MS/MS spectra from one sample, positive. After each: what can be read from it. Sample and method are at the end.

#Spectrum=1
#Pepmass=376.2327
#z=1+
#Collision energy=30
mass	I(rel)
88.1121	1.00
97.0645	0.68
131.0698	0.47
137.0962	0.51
Composition C18H34NO7+; not identified further. Estimated probability 0.91. Elutes at 27.9 min.

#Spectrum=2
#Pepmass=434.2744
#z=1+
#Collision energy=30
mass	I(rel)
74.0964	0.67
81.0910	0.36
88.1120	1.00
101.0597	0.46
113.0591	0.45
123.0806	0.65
The ion is best explained as C21H40NO8+. Elutes at 27.7 min.

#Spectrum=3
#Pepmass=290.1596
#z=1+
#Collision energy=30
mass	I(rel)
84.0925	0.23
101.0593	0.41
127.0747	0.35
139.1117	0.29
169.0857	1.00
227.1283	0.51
Composition C13H24NO6+; not identified further. Estimated probability 0.95. Elutes at 27.5 min.

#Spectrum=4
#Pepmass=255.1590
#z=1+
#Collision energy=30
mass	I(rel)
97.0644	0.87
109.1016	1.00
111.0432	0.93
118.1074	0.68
Composition C14H23O4+; not identified further. Estimated probability 0.93. Elutes at 27.6 min.

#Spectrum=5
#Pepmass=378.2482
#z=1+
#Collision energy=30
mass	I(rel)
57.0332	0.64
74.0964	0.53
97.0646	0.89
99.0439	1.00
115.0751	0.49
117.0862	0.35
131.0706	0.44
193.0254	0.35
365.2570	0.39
Main product ions: 115.0751 C6H11O2+, 99.0439 C5H7O2+, 97.0646 C6H9O+, 57.0332 C3H5O+. Composition C18H36NO7+; not identified further. Estimated probability 0.90. Elutes at 27.5 min.

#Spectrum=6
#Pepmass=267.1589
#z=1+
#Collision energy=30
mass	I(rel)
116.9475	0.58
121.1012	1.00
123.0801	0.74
Composition C15H23O4+; not identified further. Estimated probability 0.99. Elutes at 27.8 min.
Chance of each structure for C15H22O4 [M+H]+: 12% CC(=O)C=CC12OC1(C)C(OC(C)=O)CCC2(C)C | 88% none of these

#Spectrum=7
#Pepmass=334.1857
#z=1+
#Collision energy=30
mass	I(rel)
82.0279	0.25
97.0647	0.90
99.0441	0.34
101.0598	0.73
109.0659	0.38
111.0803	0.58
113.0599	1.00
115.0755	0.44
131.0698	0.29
Composition C15H28NO7+; not identified further. Estimated probability 0.97. Elutes at 27.8 min.

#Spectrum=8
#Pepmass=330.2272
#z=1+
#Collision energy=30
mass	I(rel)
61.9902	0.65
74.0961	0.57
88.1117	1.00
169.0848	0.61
Composition C17H32NO5+; not identified further. Estimated probability 0.97. Elutes at 27.6 min.

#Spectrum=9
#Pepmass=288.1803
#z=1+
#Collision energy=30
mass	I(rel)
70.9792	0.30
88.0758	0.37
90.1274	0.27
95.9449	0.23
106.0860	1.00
Main product ions: 106.0860 C4H12NO2+, 88.0758 C4H10NO+. Composition C14H26NO5+; not identified further. Estimated probability 0.91. Elutes at 27.7 min.

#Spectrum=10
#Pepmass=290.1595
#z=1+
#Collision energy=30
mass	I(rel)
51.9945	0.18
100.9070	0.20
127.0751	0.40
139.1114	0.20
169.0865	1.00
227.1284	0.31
Main product ions: 169.0865 C9H13O3+, 127.0751 C7H11O2+. Composition C13H24NO6+; not identified further. Estimated probability 0.95. Elutes at 27.8 min.

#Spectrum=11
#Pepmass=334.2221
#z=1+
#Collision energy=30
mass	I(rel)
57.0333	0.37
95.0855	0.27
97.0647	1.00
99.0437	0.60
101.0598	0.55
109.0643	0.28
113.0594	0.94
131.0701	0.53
Composition C16H32NO6+; not identified further. Estimated probability 0.95. Elutes at 27.8 min.

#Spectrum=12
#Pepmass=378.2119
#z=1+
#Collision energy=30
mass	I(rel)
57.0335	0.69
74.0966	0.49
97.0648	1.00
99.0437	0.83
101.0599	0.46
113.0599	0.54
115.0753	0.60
Composition C17H32NO8+; not identified further. Estimated probability 0.98. Elutes at 27.8 min.

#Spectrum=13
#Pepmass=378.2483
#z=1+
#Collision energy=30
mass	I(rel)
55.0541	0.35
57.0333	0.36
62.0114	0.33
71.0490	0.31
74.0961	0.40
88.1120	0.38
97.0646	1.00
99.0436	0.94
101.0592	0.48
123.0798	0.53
Composition C18H36NO7+; not identified further. Estimated probability 0.98. Elutes at 27.8 min.

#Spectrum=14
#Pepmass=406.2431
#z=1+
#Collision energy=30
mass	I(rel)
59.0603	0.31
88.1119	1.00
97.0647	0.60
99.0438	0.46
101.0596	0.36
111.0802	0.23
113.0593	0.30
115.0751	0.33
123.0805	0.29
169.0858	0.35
Composition C19H36NO8+; not identified further. Estimated probability 0.91. Elutes at 27.7 min.

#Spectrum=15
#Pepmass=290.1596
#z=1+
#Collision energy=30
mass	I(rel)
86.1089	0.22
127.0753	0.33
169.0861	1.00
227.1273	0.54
Composition C13H24NO6+; not identified further. Estimated probability 0.90. Elutes at 27.7 min.
Chance of each structure for C13H23NO6 [M+H]+: 28% diethyl 2-[(2S)-4-methyl-1-nitropentan-2-yl]propanedioate, CCOC(=O)C(C(=O)OCC)C(CC(C)C)C[N+](=O)[O-] | 72% none of these

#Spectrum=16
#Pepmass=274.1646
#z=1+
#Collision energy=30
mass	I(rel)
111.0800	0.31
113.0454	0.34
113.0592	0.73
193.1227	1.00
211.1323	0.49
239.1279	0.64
Peaks explained: 193.1227 C12H17O2+, 113.0592 C6H9O2+. Likely formula C13H20O5 ([M+NH4]+, ion C13H24NO5+). Estimated probability 0.98. Elutes at 27.8 min.

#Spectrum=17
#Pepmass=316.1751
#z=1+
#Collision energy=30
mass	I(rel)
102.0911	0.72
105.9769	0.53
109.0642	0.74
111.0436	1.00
Assigned ions: 111.0436 C6H7O2+, 109.0642 C7H9O+, 105.9769 CNO5+, 102.0911 C5H12NO+. Composition C15H26NO6+; not identified further. Estimated probability 0.93. Elutes at 27.5 min.

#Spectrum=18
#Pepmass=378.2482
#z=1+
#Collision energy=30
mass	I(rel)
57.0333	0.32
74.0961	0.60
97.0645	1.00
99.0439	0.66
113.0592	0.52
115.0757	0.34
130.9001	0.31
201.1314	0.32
Assigned ions: 99.0439 C5H7O2+, 97.0645 C6H9O+. Composition C18H36NO7+; not identified further. Estimated probability 0.90. Elutes at 27.6 min.

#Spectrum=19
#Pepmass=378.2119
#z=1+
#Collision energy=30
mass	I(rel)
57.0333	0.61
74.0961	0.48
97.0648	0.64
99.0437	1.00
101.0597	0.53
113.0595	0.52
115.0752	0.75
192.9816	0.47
Composition C17H32NO8+; not identified further. Estimated probability 0.98. Elutes at 27.7 min.

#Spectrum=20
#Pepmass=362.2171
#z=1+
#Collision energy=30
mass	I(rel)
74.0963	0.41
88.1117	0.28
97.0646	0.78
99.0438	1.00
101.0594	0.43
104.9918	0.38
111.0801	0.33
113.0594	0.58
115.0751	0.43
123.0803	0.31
Assigned ions: 99.0438 C5H7O2+, 97.0646 C6H9O+. Composition C17H32NO7+; not identified further. Estimated probability 0.98. Elutes at 27.9 min.

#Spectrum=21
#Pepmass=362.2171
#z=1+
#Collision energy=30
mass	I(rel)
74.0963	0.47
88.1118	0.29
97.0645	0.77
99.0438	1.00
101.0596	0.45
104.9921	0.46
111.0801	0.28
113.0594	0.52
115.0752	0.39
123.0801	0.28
Composition C17H32NO7+; not identified further. Estimated probability 0.98. Elutes at 27.6 min.

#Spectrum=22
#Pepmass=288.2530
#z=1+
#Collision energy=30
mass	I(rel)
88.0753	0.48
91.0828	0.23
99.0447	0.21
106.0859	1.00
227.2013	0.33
[M+H]+ of C16H33NO3: Lauryl diethanolamide, CCCCCCCCCCCC(=O)N(CCO)CCO, or an isomer much like it. Estimated probability 0.97. Elutes at 27.7 min.
Chance of each structure for C16H33NO3 [M+H]+: 16% Lauryl diethanolamide, CCCCCCCCCCCC(=O)N(CCO)CCO | 84% none of these

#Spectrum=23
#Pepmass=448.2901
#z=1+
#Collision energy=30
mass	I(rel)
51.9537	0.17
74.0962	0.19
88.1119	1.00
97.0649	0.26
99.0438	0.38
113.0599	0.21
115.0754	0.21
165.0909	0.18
Tentative composition C22H42NO8+. Estimated probability 0.51. Elutes at 27.7 min.

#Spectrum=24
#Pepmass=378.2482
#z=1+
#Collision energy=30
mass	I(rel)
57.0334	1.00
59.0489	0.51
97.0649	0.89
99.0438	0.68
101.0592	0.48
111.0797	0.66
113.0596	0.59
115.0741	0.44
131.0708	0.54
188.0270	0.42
Assigned ions: 131.0708 C6H11O3+, 113.0596 C6H9O2+, 111.0797 C7H11O+, 99.0438 C5H7O2+, 97.0649 C6H9O+, 57.0334 C3H5O+. Composition C18H36NO7+; not identified further. Estimated probability 0.90. Elutes at 27.7 min.

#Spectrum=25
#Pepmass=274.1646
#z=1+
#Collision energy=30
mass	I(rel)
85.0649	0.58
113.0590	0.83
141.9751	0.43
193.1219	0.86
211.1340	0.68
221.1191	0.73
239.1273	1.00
Fragments: 239.1273 C13H19O4+, 193.1219 C12H17O2+. Likely formula C13H20O5 ([M+NH4]+, ion C13H24NO5+). Estimated probability 0.96. Elutes at 27.6 min.

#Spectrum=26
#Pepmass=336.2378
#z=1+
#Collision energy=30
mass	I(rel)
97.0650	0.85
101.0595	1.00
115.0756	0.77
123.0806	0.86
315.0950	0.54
Composition C16H34NO6+; not identified further. Estimated probability 0.98. Elutes at 27.9 min.

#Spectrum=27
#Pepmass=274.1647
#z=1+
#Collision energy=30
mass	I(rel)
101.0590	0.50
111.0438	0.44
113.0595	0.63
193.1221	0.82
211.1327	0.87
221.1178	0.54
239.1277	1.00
Fragments: 239.1277 C13H19O4+, 211.1327 C12H19O3+, 193.1221 C12H17O2+, 113.0595 C6H9O2+. Likely formula C13H20O5 ([M+NH4]+, ion C13H24NO5+). Estimated probability 0.94. Elutes at 27.7 min.
Chance of each structure for C13H20O5 [M+NH4]+: 19% CC1CC(C)(C2OC(=O)C(C)C(O)C2C)OC1=O | 8% CC(=O)C1(C)CC2(O)CC(C)(C(C)=O)OC2(C)O1 | 73% none of these

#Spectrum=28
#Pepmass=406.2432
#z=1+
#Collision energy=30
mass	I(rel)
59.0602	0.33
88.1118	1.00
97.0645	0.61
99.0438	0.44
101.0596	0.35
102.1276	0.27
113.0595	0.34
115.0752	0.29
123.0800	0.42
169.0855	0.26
Fragments: 123.0800 C8H11O+, 101.0596 C5H9O2+, 99.0438 C5H7O2+, 97.0645 C6H9O+. Tentative composition C19H36NO8+. Estimated probability 0.76. Elutes at 27.5 min.

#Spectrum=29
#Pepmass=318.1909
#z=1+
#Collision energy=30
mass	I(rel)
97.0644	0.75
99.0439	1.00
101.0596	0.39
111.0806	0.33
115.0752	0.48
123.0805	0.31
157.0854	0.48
Composition C15H28NO6+; not identified further. Estimated probability 0.98. Elutes at 27.9 min.

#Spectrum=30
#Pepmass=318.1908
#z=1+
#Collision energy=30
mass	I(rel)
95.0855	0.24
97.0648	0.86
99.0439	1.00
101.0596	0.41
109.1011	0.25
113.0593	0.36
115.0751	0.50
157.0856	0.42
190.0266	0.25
Assigned ions: 157.0856 C8H13O3+, 115.0751 C6H11O2+, 99.0439 C5H7O2+, 97.0648 C6H9O+. Composition C15H28NO6+; not identified further. Estimated probability 0.98. Elutes at 27.8 min.

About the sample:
Source: Caenorhabditis elegans
MS platform: Thermo Orbitrap ID-X Tribrid
Time: day 1 adult
Material: whole worms (day 1 adults)
Genotype: wild type
Method: positive mode lipidomics, C18
Medium: NGM plates with OP50, 51 mM NaCl
Sample: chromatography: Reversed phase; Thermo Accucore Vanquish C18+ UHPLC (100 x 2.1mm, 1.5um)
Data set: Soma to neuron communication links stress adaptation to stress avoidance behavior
